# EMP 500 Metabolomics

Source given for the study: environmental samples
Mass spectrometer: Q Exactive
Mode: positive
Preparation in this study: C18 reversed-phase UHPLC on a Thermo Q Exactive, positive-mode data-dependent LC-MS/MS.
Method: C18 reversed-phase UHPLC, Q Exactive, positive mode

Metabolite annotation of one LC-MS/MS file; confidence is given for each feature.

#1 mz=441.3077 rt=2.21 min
tall (over 20%)	229.1549 [C11H21N2O3+], 70.0655 [C4H8N+], 86.0965 [C5H12N+], 185.1650 [C10H21N2O+], 213.1599 [C11H21N2O2+]
medium (5 to 20%)	116.0707 [C5H10NO2+], 72.0811 [C4H10N+], 215.1395 [C10H19N2O3+], 120.0808 [C8H10N+], 230.1582
ID: Ion C22H41N4O5+, likely [M+H]+ of C22H40N4O5; structure open.

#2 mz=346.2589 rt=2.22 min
tall (over 20%)	328.2482 [C18H34NO4+ (loss of H2O)], 254.2115 [C15H28NO2+ (loss of C3H8O3)]
medium (5 to 20%)	172.1334 [C9H18NO2+], 137.0598 [C8H9O2+], 100.1121 [C6H14N+], 346.2581 [precursor], 154.1227 [C9H16NO+], 86.0965 [C5H12N+], 328.1898, 328.1548
ID: Ion C18H36NO5+, likely [M+H]+ of C18H35NO5; structure open.

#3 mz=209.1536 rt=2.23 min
tall (over 20%)	123.0805 [C8H11O+ (loss of C5H10O)], 151.1119 [C10H15O+ (loss of C3H6O)], 133.1013, 121.1013, 163.1118 [C11H15O+ (loss of C2H6O)], 71.0494 [C4H7O+], 149.0963 [C10H13O+ (loss of C3H8O)], 107.0856 [C8H11+], 109.1012 [C8H13+], 99.0441 [C5H7O2+]
ID: Composition C13H21O2+; not identified further.

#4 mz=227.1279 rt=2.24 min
tall (over 20%)	227.1280 [precursor], 125.0962 [C8H13O+], 97.1012 [C7H13+], 189.1122 [C9H17O4+ (loss of C3H2)], 109.1012 [C8H13+]
medium (5 to 20%)	107.0855 [C8H11+], 67.0546 [C5H7+], 55.0547 [C4H7+], 151.1118 [C10H15O+ (loss of C2H4O3)], 83.0857 [C6H11+]
ID: Composition C12H19O4+; not identified further.

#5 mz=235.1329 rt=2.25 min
tall (over 20%)	217.1225 [C14H17O2+ (loss of H2O)], 175.1118 [C12H15O+ (loss of C2H4O2)], 123.0805 [C8H11O+], 235.1322 [precursor], 218.0272, 189.1275 [C13H17O+ (loss of CH2O2)], 199.1118 [C14H15O+ (loss of 2 H2O)], 217.0500, 95.0856 [C7H11+], 105.0699 [C8H9+]
ID: Ion C14H19O3+, likely [M+H]+ of C14H18O3; structure open.

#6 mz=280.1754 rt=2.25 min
tall (over 20%)	227.1281 [C12H19O4+ (loss of 2 H2O + NH3)], 245.1383 [C12H21O5+ (loss of H2O + NH3)], 189.1123 [C9H17O4+ (loss of C3H9NO2)], 125.0962 [C8H13O+], 234.0809, 262.0758, 97.1013 [C7H13+]
medium (5 to 20%)	182.0496, 171.1019 [C9H15O3+], 107.0856 [C8H11+]
ID: Ion C12H26NO6+, likely [M+NH4]+ of C12H22O6; structure open.

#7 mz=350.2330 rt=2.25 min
tall (over 20%)	333.2058 [C20H29O4+ (loss of NH3)], 350.2335 [precursor], 315.1953 [C20H27O3+ (loss of H2O + NH3)], 287.2000 [C19H27O2+ (loss of CH5NO2)], 332.2220 [C20H30NO3+ (loss of H2O)]
medium (5 to 20%)	269.1898 [C19H25O+ (loss of CH7NO3)], 277.1434 [C16H21O4+ (loss of C4H11N)], 215.1435 [C15H19O+], 334.2094, 86.0966
ID: Composition C20H32NO4+; not identified further.

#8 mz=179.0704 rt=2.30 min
tall (over 20%)	147.0442 [C9H7O2+ coumaroyl acylium], 179.0704 [precursor], 161.0599 [C10H9O2+ (loss of H2O)], 119.0493 [C8H7O+ (loss of C2H4O2)], 55.0184 [C3H3O+]
medium (5 to 20%)	133.0649 [C9H9O+ (loss of CH2O2)], 105.0700 [C8H9+ (loss of C2H2O3)], 91.0543 [C7H7+ benzyl/tropylium]
short (up to 5%)	146.0364, 133.1012
ID: Putatively Coniferyl aldehyde (C10H10O3, [M+H]+): C(=O)C=Cc1ccc(O)c(OC)c1

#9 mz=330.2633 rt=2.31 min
tall (over 20%)	330.2642 [precursor], 312.2528 [C18H34NO3+ (loss of H2O)], 160.0759, 254.2115 [C15H28NO2+ (loss of C3H8O2)], 86.0965 [C5H12N+]
medium (5 to 20%)	88.0394 [C3H6NO2+], 313.1920, 100.1121 [C6H14N+], 294.2422 [C18H32NO2+ (loss of 2 H2O)], 312.1591
ID: Ion C18H36NO4+, likely [M+H]+ of C18H35NO4; structure open.

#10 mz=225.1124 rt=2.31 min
tall (over 20%)	125.0599 [C7H9O2+], 119.0856 [C9H11+], 165.0912 [C10H13O2+ (loss of C2H4O2)], 99.0442 [C5H7O2+], 161.0963 [C11H13O+ (loss of CH2O2 + H2O)], 207.1373, 207.1017 [C12H15O3+ (loss of H2O)], 147.0806 [C10H11O+ (loss of C2H6O3)], 189.0912 [C12H13O2+ (loss of 2 H2O)], 225.1111 [precursor]
ID: Ion C12H17O4+, likely [M+H]+ of C12H16O4; structure open.

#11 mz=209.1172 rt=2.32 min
tall (over 20%)	149.0963 [C10H13O+ (loss of C2H4O2)], 191.1066 [C12H15O2+ (loss of H2O)], 163.1119 [C11H15O+ (loss of CH2O2)], 209.1175 [precursor], 107.0856 [C8H11+], 125.0962 [C8H13O+ (loss of C4H4O2)], 131.0856 [C10H11+ (loss of C2H6O3)], 145.1013, 135.0805 [C9H11O+ (loss of C3H6O2)], 177.0911 [C11H13O2+ (loss of CH4O)]
ID: Composition C12H17O3+; not identified further.

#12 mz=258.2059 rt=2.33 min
tall (over 20%)	258.2070 [precursor], 180.1748 [C12H22N+ (loss of C2H6O3)], 240.1958 [C14H26NO2+ (loss of H2O)], 128.0706 [C6H10NO2+], 200.1645 [C11H22NO2+ (loss of C3H6O)], 86.0965 [C5H12N+], 95.0856 [C7H11+]
medium (5 to 20%)	182.1543 [C11H20NO+ (loss of C3H8O2)], 81.0702 [C6H9+], 107.0856 [C8H11+]
ID: Composition C14H28NO3+; not identified further.

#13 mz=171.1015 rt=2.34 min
tall (over 20%)	55.0547 [C4H7+], 97.1012 [C7H13+ (loss of C2H2O3)], 83.0857 [C6H11+ (loss of C3H4O3)], 125.0962 [C8H13O+ (loss of CH2O2)], 107.0856 [C8H11+ (loss of CH2O2 + H2O)]
medium (5 to 20%)	81.0701 [C6H9+ (loss of C3H6O3)], 79.0544 [C6H7+ (loss of C3H8O3)], 67.0546 [C5H7+], 69.0702 [C5H9+], 55.0183 [C3H3O+]
ID: Composition C9H15O3+; not identified further.

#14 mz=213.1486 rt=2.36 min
tall (over 20%)	213.1478 [precursor], 83.0857 [C6H11+], 149.1327 [C11H17+ (loss of CH2O2 + H2O)], 111.0805 [C7H11O+], 107.0856 [C8H11+], 195.1381 [C12H19O2+ (loss of H2O)], 93.0700 [C7H9+], 81.0701 [C6H9+], 55.0547 [C4H7+], 167.1068 [C10H15O2+ (loss of C2H6O)]
ID: Composition C12H21O3+; not identified further.

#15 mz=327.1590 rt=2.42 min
tall (over 20%)	137.0598 [C8H9O2+], 163.0755 [C10H11O2+], 133.0649 [C9H9O+]
medium (5 to 20%)	131.0493 [C9H7O+], 151.0755 [C9H11O2+], 295.1328 [C19H19O3+ (loss of CH4O)], 135.0805 [C9H11O+], 327.1581 [precursor], 145.0650 [C10H9O+], 121.0649 [C8H9O+]
ID: Composition C20H23O4+; not identified further.
Ranked candidates: Secoisolariciresinol, COc1cc(CC(CO)C(CO)Cc2ccc(O)c(OC)c2)ccc1O as [M+H-2H2O]+ 0.30; COc1ccc2c(c1)CC(C1COc3ccc(OC)cc3C1)CO2 as [M+H]+ 0.03; something else 0.67

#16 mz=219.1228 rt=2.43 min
tall (over 20%)	115.0755 [C6H11O2+], 87.0442 [C4H7O2+], 55.0548 [C4H7+], 101.0598 [C5H9O2+], 59.0496 [C3H7O+], 73.0651 [C4H9O+], 83.0493 [C5H7O+], 119.0704 [C5H11O3+]
medium (5 to 20%)	201.0548, 159.1170
ID: Ion C10H19O5+, likely [M+H]+ of C10H18O5; structure open.
Ranked candidates for C10H18O5 [M+H]+: 3-(3-hydroxypentanoyloxy)pentanoic acid, CCC(O)CC(=O)OC(CC)CC(=O)O 0.04; methyl 3-(3-hydroxybutanoyloxy)pentanoate, CCC(CC(=O)OC)OC(=O)CC(C)O 0.04; 3-(3-hydroxyhexanoyloxy)butanoic acid, CCCC(O)CC(=O)OC(C)CC(=O)O 0.04; something else 0.88

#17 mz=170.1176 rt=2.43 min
tall (over 20%)	86.0966 [C5H12N+ (loss of C4H4O2)], 97.1013 [C7H13+ (loss of C2H3NO2)], 107.0856 [C8H11+ (loss of CH5NO2)], 125.0962 [C8H13O+ (loss of CH3NO)]
medium (5 to 20%)	83.0857 [C6H11+ (loss of C3H5NO2)], 170.1177 [precursor], 57.0704 [C4H9+], 124.1122 [C8H14N+ (loss of CH2O2)], 55.0547 [C4H7+], 135.0806 [C9H11O+ (loss of H2O + NH3)]
ID: Composition C9H16NO2+; not identified further.

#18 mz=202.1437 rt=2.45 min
tall (over 20%)	86.0966 [C5H12N+], 170.1178 [C9H16NO2+ (loss of CH4O)], 125.0962 [C8H13O+ (loss of C2H7NO2)], 97.1013 [C7H13+], 132.1020 [C6H14NO2+ (loss of C4H6O)], 107.0856 [C8H11+ (loss of C2H9NO3)], 142.1228 [C8H16NO+ (loss of C2H4O2)], 135.0805 [C9H11O+ (loss of CH9NO2)]
medium (5 to 20%)	153.0912 [C9H13O2+ (loss of CH7NO)], 100.1121 [C6H14N+]
ID: Ion C10H20NO3+, likely [M+H]+ of C10H19NO3; structure open.

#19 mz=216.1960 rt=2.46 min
tall (over 20%)	216.1962 [precursor], 163.1483 [C12H19+ (loss of 2 H2O + NH3)], 181.1588 [C12H21O+ (loss of H2O + NH3)], 83.0857 [C6H11+], 97.1013 [C7H13+], 81.0701 [C6H9+], 107.0856 [C8H11+]
medium (5 to 20%)	121.1013, 199.1694 [C12H23O2+ (loss of NH3)], 69.0702 [C5H9+]
ID: Composition C12H26NO2+; not identified further.

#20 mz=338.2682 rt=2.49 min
tall (over 20%)	338.2692 [precursor], 107.0856 [C8H11+], 95.0856 [C7H11+], 121.1013, 81.0701 [C6H9+], 109.1013 [C8H13+], 119.0856 [C9H11+], 320.1873, 133.1013, 93.0699 [C7H9+]
ID: Ion C20H36NO3+, likely [M+NH4]+ of C20H32O3; structure open.

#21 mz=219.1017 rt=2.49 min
tall (over 20%)	219.1019 [precursor], 189.0911 [C12H13O2+ (loss of CH2O)], 201.0910 [C13H13O2+ (loss of H2O)], 174.0677 [C11H10O2+•], 159.0807 [C11H11O+ (loss of C2H4O2)], 131.0856 [C10H11+ (loss of C3H4O3)]
medium (5 to 20%)	141.0699 [C11H9+ (loss of C2H6O3)], 157.0649 [C11H9O+ (loss of C2H6O2)], 129.0699 [C10H9+ (loss of C3H6O3)], 173.0964 [C12H13O+ (loss of CH2O2)]
ID: Composition C13H15O3+; not identified further.

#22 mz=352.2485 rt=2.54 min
tall (over 20%)	352.2491 [precursor], 289.2159 [C19H29O2+ (loss of CH5NO2)]
medium (5 to 20%)	189.1639 [C14H21+], 95.0856 [C7H11+], 271.2056 [C19H27O+ (loss of CH7NO3)], 133.1013, 121.1013, 299.1997 [C20H27O2+ (loss of 2 H2O + NH3)], 235.1694 [C15H23O2+], 107.0856 [C8H11+]
ID: Composition C20H34NO4+; not identified further.

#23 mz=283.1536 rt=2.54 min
tall (over 20%)	265.1430 [C15H21O4+ (loss of H2O)], 219.1382 [C14H19O2+ (loss of CH2O2 + H2O)], 145.1013, 121.1012, 247.1327 [C15H19O3+ (loss of 2 H2O)]
medium (5 to 20%)	191.1067 [C12H15O2+ (loss of C3H8O3)], 173.1325 [C13H17+], 107.0856 [C8H11+], 159.1171, 201.1276 [C14H17O+ (loss of CH6O4)]
ID: Composition C15H23O5+; not identified further.

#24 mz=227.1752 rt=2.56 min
tall (over 20%)	116.1071 [C6H14NO+], 227.1760 [precursor]
medium (5 to 20%)	84.0810 [C5H10N+], 99.0805 [C6H11O+], 191.1068, 121.1013, 67.0546 [C5H7+], 181.1223 [C11H17O2+ (loss of CH6N2)], 107.0856 [C8H11+], 109.1013 [C8H13+]
ID: Ion C12H23N2O2+, likely [M+H]+ of C12H22N2O2; structure open.

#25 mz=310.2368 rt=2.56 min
tall (over 20%)	310.2373 [precursor]
medium (5 to 20%)	210.1491 [C12H20NO2+], 192.1383 [C12H18NO+], 292.2269 [C18H30NO2+ (loss of H2O)], 138.1279, 81.0701 [C6H9+], 107.0856 [C8H11+], 95.0856 [C7H11+], 80.0497, 119.0856 [C9H11+]
ID: Composition C18H32NO3+; not identified further.

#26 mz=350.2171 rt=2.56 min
tall (over 20%)	144.0657 [C6H10NO3+], 126.0551 [C6H8NO2+], 266.1751 [C15H24NO3+ (loss of CH8O4)]
medium (5 to 20%)	84.0446 [C4H6NO+], 96.0445 [C5H6NO+], 95.0856 [C7H11+], 332.2233, 81.0701 [C6H9+], 314.1965 [C16H28NO5+ (loss of 2 H2O)], 69.0702 [C5H9+]
ID: Ion C16H32NO7+, likely [M+H]+ of C16H31NO7; structure open.

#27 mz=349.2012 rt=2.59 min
tall (over 20%)	285.1849 [C19H25O2+ (loss of CH2O2 + H2O)], 349.2035 [precursor], 331.1916 [C20H27O4+ (loss of H2O)], 95.0856 [C7H11+], 107.0856 [C8H11+], 267.1743 [C19H23O+ (loss of CH6O4)], 81.0700 [C6H9+], 316.1912, 93.0699 [C7H9+], 121.1013
ID: Composition C20H29O5+; not identified further.

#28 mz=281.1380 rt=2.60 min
tall (over 20%)	225.1124 [C12H17O4+ (loss of C3H4O)], 169.0860 [C9H13O3+], 263.1262, 217.1227 [C14H17O2+ (loss of CH2O2 + H2O)], 123.0806 [C8H11O+]
medium (5 to 20%)	141.0912 [C8H13O2+], 167.0706 [C9H11O3+], 95.0856 [C7H11+], 81.0701 [C6H9+], 263.1628
ID: Ion C15H21O5+, likely [M+H]+ of C15H20O5; structure open.
Ranked candidates for C15H20O5 [M+H]+: Phaseic acid, CC(C=CC1(O)C2(C)COC1(C)CC(=O)C2)=CC(=O)O 0.41; CC12CCC(C(=CC(CC(=O)O)C(=O)O)C1=O)C2(C)C 0.08; CC(C=CC12OCC1(O)CC(=O)CC2(C)C)=CC(=O)O 0.03; something else 0.48

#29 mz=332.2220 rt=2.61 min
tall (over 20%)	332.2224 [precursor], 315.1949 [C20H27O3+ (loss of NH3)], 137.0598 [C8H9O2+]
medium (5 to 20%)	253.0859, 269.1899 [C19H25O+ (loss of CH5NO2)], 254.0896, 161.0598 [C10H9O2+], 166.0625 [C9H10O3+•], 314.2114 [C20H28NO2+ (loss of H2O)], 232.1696 [C15H22NO+]
ID: Composition C20H30NO3+; not identified further.

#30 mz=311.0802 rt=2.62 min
tall (over 20%)	311.0805 [precursor], 156.0770 [C6H10N3O2+], 156.0116 [C6H6NO2S+], 108.0445 [C6H6NO+], 92.0496 [C6H6N+]
medium (5 to 20%)	245.1034 [C12H13N4O2+ (loss of H2O2S)], 218.0233 [C6H8N3O4S+ (loss of C6H7N)]
short (up to 5%)	155.0691, 173.0583, 154.0612 [C6H8N3O2+]
ID: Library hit: Sulfadimethoxine; C12H14N4O4S; [M+H]+; COc1cc(NS(=O)(=O)c2ccc(N)cc2)nc(OC)n1. Alternative with the same formula: Sulfadoxine (COc1ncnc(NS(=O)(=O)c2ccc(N)cc2)c1OC).
